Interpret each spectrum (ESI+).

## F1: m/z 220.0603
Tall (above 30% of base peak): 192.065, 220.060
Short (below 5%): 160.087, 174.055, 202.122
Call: Likely formula C11H9NO4 ([M+H]+, ion C11H10NO4+). Class: Quinolines and derivatives. RT 3.2 min.
Chance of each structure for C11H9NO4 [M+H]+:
4-hydroxy-8-methoxyquinoline-2-carboxylic acid, COc1cccc2c(O)cc(C(=O)O)nc12 42%
COc1cc(C(=O)O)nc2c(O)cccc12 4%
7-Methoxy-4-oxo-1,4-dihydroquinoline-2-carboxylic acid, COc1ccc2c(=O)cc(C(=O)O)[nH]c2c1 4%
6-Methoxykynurenic acid, COc1ccc2[nH]c(C(=O)O)cc(=O)c2c1 3%
other 47%
Peaks:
220.060 precursor
192.065 C10H10NO3+ (loss of CO)

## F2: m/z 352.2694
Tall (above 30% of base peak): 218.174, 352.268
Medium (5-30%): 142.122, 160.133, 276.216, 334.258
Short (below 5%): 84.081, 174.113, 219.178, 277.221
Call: Likely formula C17H37NO6 ([M+H]+, ion C17H38NO6+). Class: Organooxygen compounds. RT 3.2 min.
Peaks:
352.268 precursor
334.258 C17H36NO5+ (loss of H2O)
276.216 C14H30NO4+ (loss of C3H8O2)
218.174 C11H24NO3+
174.113 C8H16NO3+
160.133 C8H18NO2+
142.122 C8H16NO+
84.081 C5H10N+

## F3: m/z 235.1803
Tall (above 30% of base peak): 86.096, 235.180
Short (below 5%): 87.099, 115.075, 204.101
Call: Likely formula C14H22N2O ([M+H]+, ion C14H23N2O+). RT 3.6 min.
Peaks:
235.180 precursor
86.096 C5H12N+

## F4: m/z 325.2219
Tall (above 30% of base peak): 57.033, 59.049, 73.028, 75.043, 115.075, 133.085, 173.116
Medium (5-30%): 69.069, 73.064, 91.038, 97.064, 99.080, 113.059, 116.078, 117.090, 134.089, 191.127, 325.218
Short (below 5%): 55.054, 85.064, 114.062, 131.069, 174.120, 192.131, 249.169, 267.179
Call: Likely formula C15H32O7 ([M+H]+, ion C15H33O7+). RT 3.9 min.
Chance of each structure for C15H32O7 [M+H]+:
CC(O)COCC(COCC(C)OCC(C)O)OCC(C)O 12%
CC(O)COC(C)COCC(O)COC(C)COC(C)CO 5%
other 83%
Peaks:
325.218 precursor
191.127 C9H19O4+
173.116 C9H17O3+
133.085 C6H13O3+
131.069 C6H11O3+
117.090 C6H13O2+
115.075 C6H11O2+
113.059 C6H9O2+
99.080 C6H11O+
97.064 C6H9O+
91.038 C3H7O3+
85.064 C5H9O+
75.043 C3H7O2+
73.064 C4H9O+
73.028 C3H5O2+
69.069 C5H9+
59.049 C3H7O+
57.033 C3H5O+

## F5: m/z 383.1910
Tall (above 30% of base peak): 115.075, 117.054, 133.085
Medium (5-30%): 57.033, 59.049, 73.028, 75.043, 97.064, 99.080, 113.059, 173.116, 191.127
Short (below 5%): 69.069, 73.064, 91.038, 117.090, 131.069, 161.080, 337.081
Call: Likely formula C16H30O10 ([M+H]+, ion C16H31O10+). RT 4.5 min.
Peaks:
191.127 C9H19O4+
173.116 C9H17O3+
161.080 C7H13O4+
133.085 C6H13O3+
117.090 C6H13O2+
117.054 C5H9O3+
115.075 C6H11O2+
113.059 C6H9O2+
99.080 C6H11O+
97.064 C6H9O+
91.038 C3H7O3+
75.043 C3H7O2+
73.028 C3H5O2+
59.049 C3H7O+
57.033 C3H5O+

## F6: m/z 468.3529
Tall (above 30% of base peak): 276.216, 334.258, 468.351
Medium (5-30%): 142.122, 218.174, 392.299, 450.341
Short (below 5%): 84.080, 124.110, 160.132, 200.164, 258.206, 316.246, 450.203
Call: Ion C23H50NO8+; neutral C23H49NO8, RDBE 0; structure open. RT 4.6 min.
Peaks:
468.351 precursor
450.341 C23H48NO7+ (loss of H2O)
392.299 C20H42NO6+ (loss of C3H8O2)
334.258 C17H36NO5+
276.216 C14H30NO4+
218.174 C11H24NO3+
200.164 C11H22NO2+
142.122 C8H16NO+

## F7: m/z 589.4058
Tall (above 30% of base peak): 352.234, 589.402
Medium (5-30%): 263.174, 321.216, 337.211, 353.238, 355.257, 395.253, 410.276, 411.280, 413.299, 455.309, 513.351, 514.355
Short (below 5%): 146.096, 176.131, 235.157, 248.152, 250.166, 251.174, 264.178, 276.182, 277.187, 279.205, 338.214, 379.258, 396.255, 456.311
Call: Not annotated. RT 5.4 min.

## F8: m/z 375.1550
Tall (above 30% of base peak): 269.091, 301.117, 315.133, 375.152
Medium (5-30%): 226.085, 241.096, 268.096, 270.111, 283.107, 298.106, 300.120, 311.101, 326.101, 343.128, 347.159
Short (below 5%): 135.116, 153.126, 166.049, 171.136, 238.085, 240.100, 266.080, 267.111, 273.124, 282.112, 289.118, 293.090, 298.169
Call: Likely formula C19H22N2O6 ([M+H]+, ion C19H23N2O6+). RT 5.5 min.
Peaks:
375.152 precursor
347.159 C18H23N2O5+ (loss of CO)
343.128 C18H19N2O5+ (loss of CH4O)
326.101 C18H16NO5+ (loss of CH7NO)
315.133 C17H19N2O4+ (loss of C2H4O2)
311.101 C17H15N2O4+ (loss of C2H8O2)
301.117 C16H17N2O4+ (loss of C3H6O2)
298.106 C17H16NO4+ (loss of C2H7NO2)
289.118 C15H17N2O4+ (loss of C4H6O2)
283.107 C16H15N2O3+ (loss of C3H8O3)
282.112 C17H16NO3+ (loss of C2H7NO3)
270.111 C16H16NO3+
269.091 C15H13N2O3+
268.096 C16H14NO3+
267.111 C16H15N2O2+
266.080 C16H12NO3+
241.096 C14H13N2O2+
240.100 C15H14NO2+
238.085 C15H12NO2+
226.085 C14H12NO2+
166.049 C8H8NO3+
153.126 C10H17O+
135.116 C10H15+

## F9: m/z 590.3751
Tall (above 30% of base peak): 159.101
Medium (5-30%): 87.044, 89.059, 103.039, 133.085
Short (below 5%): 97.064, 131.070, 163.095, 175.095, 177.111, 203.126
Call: Likely formula C26H52O13 ([M+NH4]+, ion C26H56NO13+). Class: Carboxylic acids and derivatives. RT 6.2 min.
Chance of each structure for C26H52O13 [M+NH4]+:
CCCCOC(=O)COCCOCCOCCOCCOCCOCCOCCOCCOCCOCCO (in silico) 14%
other 86%
Peaks:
177.111 C8H17O4+
159.101 C8H15O3+
133.085 C6H13O3+
103.039 C4H7O3+
89.059 C4H9O2+
87.044 C4H7O2+

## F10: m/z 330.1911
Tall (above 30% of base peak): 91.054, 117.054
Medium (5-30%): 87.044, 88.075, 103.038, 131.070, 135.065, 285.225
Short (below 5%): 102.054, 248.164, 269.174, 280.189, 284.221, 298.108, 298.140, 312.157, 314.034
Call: Likely formula C16H24O6 ([M+NH4]+, ion C16H28NO6+). RT 6.7 min.
Chance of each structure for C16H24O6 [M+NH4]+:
methyl 2-[2-[2-(2-phenylmethoxyethoxy)ethoxy]ethoxy]acetate, COC(=O)COCCOCCOCCOCc1ccccc1 22%
3-[2-[2-(2-phenylmethoxyethoxy)ethoxy]ethoxy]propanoic acid, O=C(O)CCOCCOCCOCCOCc1ccccc1 11%
benzyl 3-[2-[2-(2-hydroxyethoxy)ethoxy]ethoxy]propanoate, O=C(CCOCCOCCOCCO)OCc1ccccc1 7%
other 60%
Peaks:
269.174 C15H25O4+ (loss of CH3NO2)
135.065 C5H11O4+
131.070 C6H11O3+
117.054 C5H9O3+
103.038 C4H7O3+
91.054 C7H7+
87.044 C4H7O2+

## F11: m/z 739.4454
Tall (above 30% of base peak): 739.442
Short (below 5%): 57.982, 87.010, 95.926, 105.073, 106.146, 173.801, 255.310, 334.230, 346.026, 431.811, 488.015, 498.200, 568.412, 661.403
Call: Unknown. RT 6.8 min.

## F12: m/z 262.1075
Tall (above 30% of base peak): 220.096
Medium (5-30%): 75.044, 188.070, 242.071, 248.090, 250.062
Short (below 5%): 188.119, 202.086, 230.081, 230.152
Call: Ion formula C14H16NO4+; adduct and structure open. RT 6.9 min.
Peaks:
248.090 C13H14NO4+ (loss of CH2)
220.096 C12H14NO3+ (loss of C2H2O)
188.070 C11H10NO2+ (loss of C3H6O2)
75.044 C3H7O2+

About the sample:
Source given for the study: environmental samples
MS platform: LTQ Orbitrap Elite
Study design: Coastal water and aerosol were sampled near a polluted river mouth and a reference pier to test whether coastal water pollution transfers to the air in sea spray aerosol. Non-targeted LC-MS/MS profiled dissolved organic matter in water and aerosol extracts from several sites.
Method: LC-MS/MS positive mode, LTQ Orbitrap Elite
Latitude and longitude as deposited: 32.55 N, 117.08 W
Material: seawater or river water
Site: Tijuana River
Extract: PPL solid-phase extraction
Setting: river water (Tijuana River)
Dataset: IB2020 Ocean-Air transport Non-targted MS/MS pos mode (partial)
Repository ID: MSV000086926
